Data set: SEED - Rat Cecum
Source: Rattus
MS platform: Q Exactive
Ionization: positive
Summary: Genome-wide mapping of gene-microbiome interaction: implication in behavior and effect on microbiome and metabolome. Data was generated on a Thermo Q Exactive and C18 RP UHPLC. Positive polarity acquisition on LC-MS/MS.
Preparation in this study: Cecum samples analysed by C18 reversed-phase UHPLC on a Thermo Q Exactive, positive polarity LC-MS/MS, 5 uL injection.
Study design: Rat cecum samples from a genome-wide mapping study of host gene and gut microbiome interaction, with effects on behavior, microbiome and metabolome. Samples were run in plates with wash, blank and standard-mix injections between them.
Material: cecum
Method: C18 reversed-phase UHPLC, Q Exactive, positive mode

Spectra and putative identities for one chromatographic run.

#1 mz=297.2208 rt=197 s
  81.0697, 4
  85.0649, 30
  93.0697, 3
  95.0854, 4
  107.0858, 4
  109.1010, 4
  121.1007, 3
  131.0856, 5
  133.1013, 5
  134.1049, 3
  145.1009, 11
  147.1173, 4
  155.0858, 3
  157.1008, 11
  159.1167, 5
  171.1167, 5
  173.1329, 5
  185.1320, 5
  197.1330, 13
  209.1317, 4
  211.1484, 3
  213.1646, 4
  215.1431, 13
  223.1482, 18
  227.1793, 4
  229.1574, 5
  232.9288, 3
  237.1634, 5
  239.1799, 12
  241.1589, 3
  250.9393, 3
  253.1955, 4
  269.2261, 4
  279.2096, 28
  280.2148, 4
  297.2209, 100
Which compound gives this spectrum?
Composition C21H29O+; not identified further.
Peak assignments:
- m/z 297.2209 C21H29O+ (precursor)
- m/z 269.2261 C20H29+
- m/z 253.1955 C19H25+
- m/z 241.1589 C17H21O+
- m/z 239.1799 C18H23+
- m/z 237.1634 C18H21+
- m/z 227.1793 C17H23+
- m/z 223.1482 C17H19+
- m/z 215.1431 C15H19O+
- m/z 213.1646 C16H21+
- m/z 211.1484 C16H19+
- m/z 209.1317 C16H17+
- m/z 197.1330 C15H17+
- m/z 185.1320 C14H17+
- m/z 173.1329 C13H17+
- m/z 171.1167 C13H15+
- m/z 159.1167 C12H15+
- m/z 157.1008 C12H13+
- m/z 155.0858 C12H11+
- m/z 147.1173 C11H15+
- m/z 145.1009 C11H13+
- m/z 133.1013 C10H13+
- m/z 131.0856 C10H11+
- m/z 121.1007 C9H13+
- m/z 109.1010 C8H13+
- m/z 107.0858 C8H11+
- m/z 95.0854 C7H11+
- m/z 93.0697 C7H9+
- m/z 85.0649 C5H9O+
- m/z 81.0697 C6H9+

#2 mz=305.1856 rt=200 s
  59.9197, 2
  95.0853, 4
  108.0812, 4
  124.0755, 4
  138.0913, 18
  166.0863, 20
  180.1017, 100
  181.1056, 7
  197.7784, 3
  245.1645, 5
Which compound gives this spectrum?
Composition C17H25N2O3+; not identified further.
Peak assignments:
- m/z 245.1645 C15H21N2O+
- m/z 180.1017 C10H14NO2+
- m/z 166.0863 C9H12NO2+
- m/z 138.0913 C8H12NO+

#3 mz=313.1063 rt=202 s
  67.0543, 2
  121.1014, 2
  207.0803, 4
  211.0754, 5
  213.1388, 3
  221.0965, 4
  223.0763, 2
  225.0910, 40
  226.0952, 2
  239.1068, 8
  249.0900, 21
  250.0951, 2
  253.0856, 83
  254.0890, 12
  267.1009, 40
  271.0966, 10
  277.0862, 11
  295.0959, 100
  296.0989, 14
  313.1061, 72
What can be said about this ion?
Ion C18H17O5+, likely [M+H]+ of C18H16O5; structure open.
Peak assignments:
- m/z 313.1061 C18H17O5+ (precursor)
- m/z 295.0959 C18H15O4+
- m/z 277.0862 C18H13O3+
- m/z 271.0966 C16H15O4+
- m/z 267.1009 C17H15O3+
- m/z 253.0856 C16H13O3+
- m/z 239.1068 C16H15O2+
- m/z 225.0910 C15H13O2+
- m/z 211.0754 C14H11O2+

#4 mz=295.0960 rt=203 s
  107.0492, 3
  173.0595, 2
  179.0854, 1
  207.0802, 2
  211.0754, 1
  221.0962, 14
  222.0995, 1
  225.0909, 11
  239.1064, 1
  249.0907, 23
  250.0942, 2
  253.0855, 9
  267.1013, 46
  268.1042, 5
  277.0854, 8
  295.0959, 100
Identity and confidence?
Composition C18H15O4+; not identified further.
Peak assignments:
- m/z 295.0959 C18H15O4+ (precursor)
- m/z 277.0854 C18H13O3+
- m/z 267.1013 C17H15O3+
- m/z 253.0855 C16H13O3+
- m/z 249.0907 C17H13O2+
- m/z 225.0909 C15H13O2+
- m/z 221.0962 C16H13O+
- m/z 207.0802 C15H11O+
- m/z 107.0492 C7H7O+

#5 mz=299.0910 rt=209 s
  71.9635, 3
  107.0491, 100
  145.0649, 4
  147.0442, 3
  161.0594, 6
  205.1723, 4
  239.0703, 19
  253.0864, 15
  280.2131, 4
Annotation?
Composition C17H15O5+; not identified further.
Peak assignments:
- m/z 253.0864 C16H13O3+
- m/z 239.0703 C15H11O3+
- m/z 161.0594 C10H9O2+
- m/z 107.0491 C7H7O+

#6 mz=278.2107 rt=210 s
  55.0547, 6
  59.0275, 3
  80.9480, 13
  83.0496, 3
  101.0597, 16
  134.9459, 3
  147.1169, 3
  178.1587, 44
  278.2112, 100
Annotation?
Composition C17H28NO2+; not identified further.
Peak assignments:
- m/z 278.2112 C17H28NO2+ (precursor)
- m/z 178.1587 C12H20N+
- m/z 147.1169 C11H15+
- m/z 101.0597 C5H9O2+
- m/z 83.0496 C5H7O+
- m/z 55.0547 C4H7+

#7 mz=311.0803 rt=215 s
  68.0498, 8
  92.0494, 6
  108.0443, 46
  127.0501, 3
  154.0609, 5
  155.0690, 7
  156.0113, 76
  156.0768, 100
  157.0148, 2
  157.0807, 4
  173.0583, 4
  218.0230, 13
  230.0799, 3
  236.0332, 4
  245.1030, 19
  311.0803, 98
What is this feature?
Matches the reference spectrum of Sulfadimethoxine. Formula C12H14N4O4S, ion [M+H]+, structure COc1cc(NS(=O)(=O)c2ccc(N)cc2)nc(OC)n1. Ambiguous: Sulfadoxine (COc1ncnc(NS(=O)(=O)c2ccc(N)cc2)c1OC) fits too. Compound class: Benzenoids / Benzene and substituted derivatives.
Peak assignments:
- m/z 311.0803 C12H15N4O4S+ (precursor)
- m/z 245.1030 C12H13N4O2+
- m/z 218.0230 C6H8N3O4S+
- m/z 156.0768 C6H10N3O2+
- m/z 156.0113 C6H6NO2S+
- m/z 154.0609 C6H8N3O2+
- m/z 127.0501 C5H7N2O2+
- m/z 108.0443 C6H6NO+
- m/z 92.0494 C6H6N+

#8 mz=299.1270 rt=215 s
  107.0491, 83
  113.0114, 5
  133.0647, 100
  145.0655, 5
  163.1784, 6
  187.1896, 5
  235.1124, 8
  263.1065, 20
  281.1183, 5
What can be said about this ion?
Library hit: Enterolactone; C18H18O4; [M+H]+; O=C1OCC(Cc2cccc(O)c2)C1Cc1cccc(O)c1. Belongs to Lignans, neolignans and related compounds / Furanoid lignans.
Peak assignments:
- m/z 263.1065 C18H15O2+
- m/z 235.1124 C17H15O+
- m/z 145.0655 C10H9O+
- m/z 133.0647 C9H9O+
- m/z 107.0491 C7H7O+ (*Cc1cccc(O)c1)

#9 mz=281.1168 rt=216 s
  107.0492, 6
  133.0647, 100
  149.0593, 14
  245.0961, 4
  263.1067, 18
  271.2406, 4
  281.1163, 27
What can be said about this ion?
Composition C18H17O3+; not identified further. Likely class: Furanoid lignans.
Peak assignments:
- m/z 281.1163 C18H17O3+ (precursor)
- m/z 263.1067 C18H15O2+
- m/z 245.0961 C18H13O+
- m/z 149.0593 C9H9O2+
- m/z 133.0647 C9H9O+
- m/z 107.0492 C7H7O+
Ranked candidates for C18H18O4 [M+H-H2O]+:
- Enterolactone, O=C1OCC(Cc2cccc(O)c2)C1Cc1cccc(O)c1 (0.30)
- not listed (0.70)

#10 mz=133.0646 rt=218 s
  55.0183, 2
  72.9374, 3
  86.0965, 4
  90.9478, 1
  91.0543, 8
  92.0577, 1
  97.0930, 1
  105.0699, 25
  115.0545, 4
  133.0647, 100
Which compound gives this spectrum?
Formula only (level 4): ion C9H9O+; adduct uncertain. Possibly an in-source product of 8.
Peak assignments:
- m/z 133.0647 C9H9O+ (precursor)
- m/z 115.0545 C9H7+
- m/z 105.0699 C8H9+
- m/z 91.0543 C7H7+
- m/z 55.0183 C3H3O+

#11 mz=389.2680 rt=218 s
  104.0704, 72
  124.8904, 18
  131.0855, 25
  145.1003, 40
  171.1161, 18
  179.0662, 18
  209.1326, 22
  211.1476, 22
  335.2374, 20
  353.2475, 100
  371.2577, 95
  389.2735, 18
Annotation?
Ion C24H37O4+, likely [M+H]+ of C24H36O4; structure open. Likely class: Steroids and steroid derivatives.
Peak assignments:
- m/z 371.2577 C24H35O3+
- m/z 353.2475 C24H33O2+
- m/z 335.2374 C24H31O+
- m/z 211.1476 C16H19+
- m/z 209.1326 C16H17+
- m/z 171.1161 C13H15+
- m/z 145.1003 C11H13+
- m/z 131.0855 C10H11+
Ranked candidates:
- 3,12-Diketocholanic acid, CC(CCC(=O)O)C1CCC2C3CCC4CC(=O)CCC4(C)C3CC(=O)C12C as [M+H]+ (0.28)
- 3beta-Hydroxy-11-oxo-5beta-chol-8-en-24-oic Acid, CC(CCC(=O)O)C1CCC2C3=C(C(=O)CC21C)C1(C)CCC(O)CC1CC3 as [M+H]+ (0.05)
- 3beta,7alpha,12alpha-Trihydroxychol-5-en-24-oic Acid, CC(CCC(=O)O)C1CCC2C3C(O)C=C4CC(O)CCC4(C)C3CC(O)C12C as [M+H-H2O]+ (0.05)
- 7-Ketodeoxycholic acid, CC(CCC(=O)O)C1CCC2C3C(=O)CC4CC(O)CCC4(C)C3CC(O)C12C as [M+H-H2O]+ (0.05)
- 3beta-Hydroxy-7-oxochol-5-en-24-oic Acid, CC(CCC(=O)O)C1CCC2C3C(=O)C=C4CC(O)CCC4(C)C3CCC12C as [M+H]+ (0.04)
- not listed (0.53)

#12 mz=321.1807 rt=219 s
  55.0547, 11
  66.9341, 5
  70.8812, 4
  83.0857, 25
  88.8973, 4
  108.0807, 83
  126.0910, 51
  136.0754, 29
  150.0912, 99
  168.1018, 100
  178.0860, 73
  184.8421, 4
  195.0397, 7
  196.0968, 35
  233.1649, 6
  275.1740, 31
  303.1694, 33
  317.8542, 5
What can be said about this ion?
Ion C17H25N2O4+, likely [M+H]+ of C17H24N2O4; structure open.
Peak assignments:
- m/z 303.1694 C17H23N2O3+
- m/z 233.1649 C14H21N2O+
- m/z 196.0968 C10H14NO3+
- m/z 195.0397 C8H7N2O4+
- m/z 178.0860 C10H12NO2+
- m/z 168.1018 C9H14NO2+
- m/z 150.0912 C9H12NO+
- m/z 136.0754 C8H10NO+
- m/z 126.0910 C7H12NO+
- m/z 108.0807 C7H10N+
- m/z 83.0857 C6H11+
- m/z 55.0547 C4H7+

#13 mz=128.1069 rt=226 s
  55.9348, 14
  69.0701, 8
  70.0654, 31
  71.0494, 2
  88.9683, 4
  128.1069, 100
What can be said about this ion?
Composition C7H14NO+; not identified further.
Peak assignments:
- m/z 128.1069 C7H14NO+ (precursor)
- m/z 71.0494 C4H7O+
- m/z 70.0654 C4H8N+
- m/z 69.0701 C5H9+

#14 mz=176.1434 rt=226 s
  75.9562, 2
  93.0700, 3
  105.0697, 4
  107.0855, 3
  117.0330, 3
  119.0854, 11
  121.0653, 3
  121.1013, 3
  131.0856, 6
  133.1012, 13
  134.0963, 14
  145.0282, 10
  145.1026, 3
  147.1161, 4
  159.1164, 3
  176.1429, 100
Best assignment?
Composition C12H18N+; not identified further.
Peak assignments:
- m/z 176.1429 C12H18N+ (precursor)
- m/z 159.1164 C12H15+
- m/z 147.1161 C11H15+
- m/z 134.0963 C9H12N+
- m/z 133.1012 C10H13+
- m/z 131.0856 C10H11+
- m/z 121.1013 C9H13+
- m/z 119.0854 C9H11+
- m/z 107.0855 C8H11+
- m/z 105.0697 C8H9+
- m/z 93.0700 C7H9+

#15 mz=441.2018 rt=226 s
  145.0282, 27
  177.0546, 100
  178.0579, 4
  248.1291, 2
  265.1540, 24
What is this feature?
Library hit: Diferuloyl putrescine; C24H28N2O6; [M+H]+; COc1cc(C=CC(=O)NCCCCNC(=O)C=Cc2ccc(O)c(OC)c2)ccc1O. (Benzenoids > Phenols).
Peak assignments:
- m/z 265.1540 C14H21N2O3+ (*NCCCCNC(=O)C=Cc1ccc(O)c(OC)c1)
- m/z 248.1291 C14H18NO3+ (*CCCCNC(=O)C=Cc1ccc(O)c(OC)c1)
- m/z 177.0546 C10H9O3+ feruloyl acylium
- m/z 145.0282 C9H5O2+

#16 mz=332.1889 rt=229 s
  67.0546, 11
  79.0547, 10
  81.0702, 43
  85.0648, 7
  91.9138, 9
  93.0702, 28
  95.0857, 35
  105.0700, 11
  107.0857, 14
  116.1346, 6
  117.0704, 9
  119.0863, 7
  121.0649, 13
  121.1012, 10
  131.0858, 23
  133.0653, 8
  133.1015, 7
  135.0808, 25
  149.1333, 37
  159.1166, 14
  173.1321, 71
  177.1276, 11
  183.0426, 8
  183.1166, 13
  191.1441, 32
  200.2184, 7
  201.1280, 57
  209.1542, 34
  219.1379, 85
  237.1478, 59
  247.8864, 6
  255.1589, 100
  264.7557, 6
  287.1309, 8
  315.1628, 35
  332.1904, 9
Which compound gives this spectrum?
Composition C16H30NO4S+; not identified further.
Peak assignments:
- m/z 332.1904 C16H30NO4S+ (precursor)
- m/z 315.1628 C16H27O4S+
- m/z 287.1309 C14H23O4S+
- m/z 255.1589 C14H23O4+
- m/z 237.1478 C14H21O3+
- m/z 219.1379 C14H19O2+
- m/z 209.1542 C13H21O2+
- m/z 201.1280 C14H17O+
- m/z 183.1166 C14H15+
- m/z 177.1276 C12H17O+
- m/z 173.1321 C13H17+
- m/z 159.1166 C12H15+
- m/z 149.1333 C11H17+
- m/z 135.0808 C9H11O+
- m/z 133.1015 C10H13+
- m/z 133.0653 C9H9O+
- m/z 131.0858 C10H11+
- m/z 121.1012 C9H13+
- m/z 121.0649 C8H9O+
- m/z 119.0863 C9H11+
- m/z 117.0704 C9H9+
- m/z 107.0857 C8H11+
- m/z 105.0700 C8H9+
- m/z 95.0857 C7H11+
- m/z 93.0702 C7H9+
- m/z 85.0648 C5H9O+
- m/z 81.0702 C6H9+
- m/z 79.0547 C6H7+
- m/z 67.0546 C5H7+

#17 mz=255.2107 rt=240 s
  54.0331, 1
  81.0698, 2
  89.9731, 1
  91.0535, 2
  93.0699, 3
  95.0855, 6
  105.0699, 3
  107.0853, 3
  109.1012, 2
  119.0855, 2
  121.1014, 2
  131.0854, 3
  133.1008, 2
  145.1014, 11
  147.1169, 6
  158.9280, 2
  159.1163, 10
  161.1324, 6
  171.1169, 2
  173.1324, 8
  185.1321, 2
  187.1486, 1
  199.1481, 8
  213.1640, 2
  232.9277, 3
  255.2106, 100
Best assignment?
Composition C19H27+; not identified further.
Peak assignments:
- m/z 255.2106 C19H27+ (precursor)
- m/z 213.1640 C16H21+
- m/z 199.1481 C15H19+
- m/z 187.1486 C14H19+
- m/z 185.1321 C14H17+
- m/z 173.1324 C13H17+
- m/z 171.1169 C13H15+
- m/z 161.1324 C12H17+
- m/z 159.1163 C12H15+
- m/z 147.1169 C11H15+
- m/z 145.1014 C11H13+
- m/z 133.1008 C10H13+
- m/z 131.0854 C10H11+
- m/z 121.1014 C9H13+
- m/z 119.0855 C9H11+
- m/z 109.1012 C8H13+
- m/z 107.0853 C8H11+
- m/z 105.0699 C8H9+
- m/z 95.0855 C7H11+
- m/z 93.0699 C7H9+
- m/z 91.0535 C7H7+
- m/z 81.0698 C6H9+

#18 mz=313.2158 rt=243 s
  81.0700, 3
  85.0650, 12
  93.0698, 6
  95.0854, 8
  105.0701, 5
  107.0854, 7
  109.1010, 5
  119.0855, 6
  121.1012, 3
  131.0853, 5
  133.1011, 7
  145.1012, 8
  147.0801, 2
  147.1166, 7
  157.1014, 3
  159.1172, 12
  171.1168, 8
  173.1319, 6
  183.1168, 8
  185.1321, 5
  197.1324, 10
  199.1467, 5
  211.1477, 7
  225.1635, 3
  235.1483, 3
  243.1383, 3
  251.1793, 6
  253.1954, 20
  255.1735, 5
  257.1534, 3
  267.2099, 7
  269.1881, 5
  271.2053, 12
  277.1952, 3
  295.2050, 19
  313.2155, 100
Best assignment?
Composition C21H29O2+; not identified further.
Peak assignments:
- m/z 313.2155 C21H29O2+ (precursor)
- m/z 295.2050 C21H27O+
- m/z 277.1952 C21H25+
- m/z 271.2053 C19H27O+
- m/z 267.2099 C20H27+
- m/z 257.1534 C17H21O2+
- m/z 255.1735 C18H23O+
- m/z 253.1954 C19H25+
- m/z 251.1793 C19H23+
- m/z 243.1383 C16H19O2+
- m/z 235.1483 C18H19+
- m/z 225.1635 C17H21+
- m/z 211.1477 C16H19+
- m/z 197.1324 C15H17+
- m/z 185.1321 C14H17+
- m/z 183.1168 C14H15+
- m/z 173.1319 C13H17+
- m/z 171.1168 C13H15+
- m/z 159.1172 C12H15+
- m/z 157.1014 C12H13+
- m/z 147.1166 C11H15+
- m/z 147.0801 C10H11O+
- m/z 145.1012 C11H13+
- m/z 133.1011 C10H13+
- m/z 131.0853 C10H11+
- m/z 121.1012 C9H13+
- m/z 119.0855 C9H11+
- m/z 109.1010 C8H13+
- m/z 107.0854 C8H11+
- m/z 105.0701 C8H9+
- m/z 95.0854 C7H11+
- m/z 93.0698 C7H9+
- m/z 85.0650 C5H9O+
- m/z 81.0700 C6H9+
